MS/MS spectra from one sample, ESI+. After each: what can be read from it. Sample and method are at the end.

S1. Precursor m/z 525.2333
193.1586 9 C13H21O+
171.0285 9 C7H7O5+
155.1062 5
153.0181 100 C7H5O4+
137.0960 38 C9H13O+
135.1168 6
109.1014 19 C8H13+
95.0858 8 C7H11+
83.0496 32 C5H7O+
69.0705 6 C5H9+
C26H36O11, [M+H]+: O=C(OCC1OC(OC(C)CCC2C(C)=CC(=O)CC2(C)C)C(O)C(O)C1O)c1cc(O)c(O)c(O)c1 or an isomer (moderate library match). The isomer CC1=C(CCC(C)OC2OC(COC(=O)c3cc(O)c(O)c(O)c3)C(O)C(O)C2O)C(C)(C)CC(=O)C1 fits about as well. Elutes at 112 s.

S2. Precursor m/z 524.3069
177.1636 88 C13H21+
137.1323 47 C10H17+
135.1168 28
133.0494 11 C5H9O4+
121.1012 100
109.1014 11 C8H13+
107.0857 48 C8H11+
97.0284 11 C5H5O2+
95.0858 33 C7H11+
85.0288 27 C4H5O2+
Level 3: C24H42O11 | [M+NH4]+ | O1CC(O)(CO)C(O)C1OCC1OC(OC2CC(C)C(C=CC(C)O)C(C)(C)C2)C(O)C(O)C1O or isomer. Belongs to Lipids and lipid-like molecules / Prenol lipids. Elutes at 120 s.

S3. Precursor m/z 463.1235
409.0916 13 C22H17O8+
391.0812 14 C22H15O7+
379.0816 15 C21H15O7+
367.0812 34 C20H15O7+
353.1019 23 C20H17O6+
344.0846 11
343.0810 77 C18H15O7+
339.0863 19 C19H15O6+
314.0737 13
313.0703 100 C17H13O6+
Level 2: Swertiajaponin | C22H22O11 | [M+H]+ | COc1cc2oc(-c3ccc(O)c(O)c3)cc(=O)c2c(O)c1C1OC(CO)C(O)C(O)C1O The spectrum does not separate it from Isoscoparin (COc1cc(-c2cc(=O)c3c(O)c(C4OC(CO)C(O)C(O)C4O)c(O)cc3o2)ccc1O). Elutes at 121 s.

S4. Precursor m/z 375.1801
175.0752 6
167.0700 47
163.0750 33 C10H11O2+
151.0750 7
138.0628 6
137.0595 100 C8H9O2+
135.0802 5
133.0644 5
131.0490 18 C9H7O+
107.0493 7
[M+H]+ of C21H26O6. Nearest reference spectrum Hexahydrocurcumin, COc1cc(CCC(=O)CC(O)CCc2ccc(O)c(OC)c2)ccc1O; the fit is partial, so an isomer is as likely. Belongs to Phenylpropanoids and polyketides / Diarylheptanoids. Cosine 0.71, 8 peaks. Elutes at 122 s.

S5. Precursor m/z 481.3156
371.2213 47
173.0962 18 C12H13O+
165.1272 100 C11H17O+
125.0960 36 C8H13O+
123.0804 18 C8H11O+
107.0857 24 C8H11+
99.0807 22 C6H11O+
97.0651 21 C6H9O+
81.0703 31 C6H9+
69.0704 57 C5H9+
Formula C27H44O7, ion [M+H]+. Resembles Ecdysterone (CC(C)(O)CCC(O)C(C)(O)C1CCC2(O)C3=C(CCC12C)C1(C)CC(O)C(O)CC1C(=O)C3) but not peak for peak; possibly an isomer. Elutes at 124 s.

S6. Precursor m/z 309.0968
291.0852 3
148.0471 6
147.0439 100 C9H7O2+
119.0491 6 C8H7O+
114.0912 5
109.0285 8 C6H5O2+
99.0442 1
85.0287 4 C4H5O2+
81.0340 19 C5H5O+
69.0339 5 C4H5O+
C15H18O8, seen as [M+H-H2O]+. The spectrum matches Glucopyranose, 1-O-[(2E)-3-(2-hydroxyphenyl)-1-oxo-2-propen-1-yl]-, O=C(C=Cc1ccccc1O)OC1OC(CO)C(O)C(O)C1O (MSI level 2). No standard was run, so an isomer is possible. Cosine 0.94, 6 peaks. Elutes at 132 s.

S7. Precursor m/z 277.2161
277.2155 61 C18H29O2+ (precursor)
135.1166 51
121.1011 41
109.1011 36 C8H13+
107.0856 65 C8H11+
95.0857 54 C7H11+
93.0701 100 C7H9+
81.0702 66 C6H9+
79.0545 51 C6H7+
67.0547 55 C5H7+
[M+H-H2O]+ of FA 18:3;O, C18H30O3; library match, given at the level the spectrum supports. Compound class: fatty acid. Elutes at 214 s.

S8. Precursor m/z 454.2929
313.2733 100 C19H37O3+
282.2791 18 C18H36NO+
205.1581 31 C14H21O+
203.1800 17 C15H23+
177.1633 18 C13H21+
109.1012 21 C8H13+
95.0857 40 C7H11+
71.0859 24 C5H11+
62.0608 25 C2H8NO+
57.0705 25 C4H9+
Fragments are those of a lysophosphatidylethanolamine. Mass fits LPE 16:0, C21H44NO7P, as [M+H]+. Elutes at 360 s.

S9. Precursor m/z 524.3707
185.0770 3
184.0733 100 C5H15NO4P+
124.9999 7 C2H6O4P+
109.1014 4
107.0859 3
104.1073 74 C5H14NO+
93.0703 5 C7H9+
86.0968 21 C5H12N+
81.0704 4
60.0815 7 C3H10N+
LPC 18:0, C26H54NO7P, [M+H]+; lysophosphatidylcholine by its class-specific fragments. Elutes at 409 s.

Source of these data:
Source: Euphorbiaceae
MS platform: Q-Exactive Plus
Preparation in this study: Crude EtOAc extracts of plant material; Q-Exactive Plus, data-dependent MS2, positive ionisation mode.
Method: Q-Exactive Plus, ddMS2, positive mode
Material: plant crude extract
Setting: New Caledonia
Extract: ethyl acetate
Data set: New Caledonian Euphorbiaceae part1
Tags: euphorbiaceae, new-caledonia
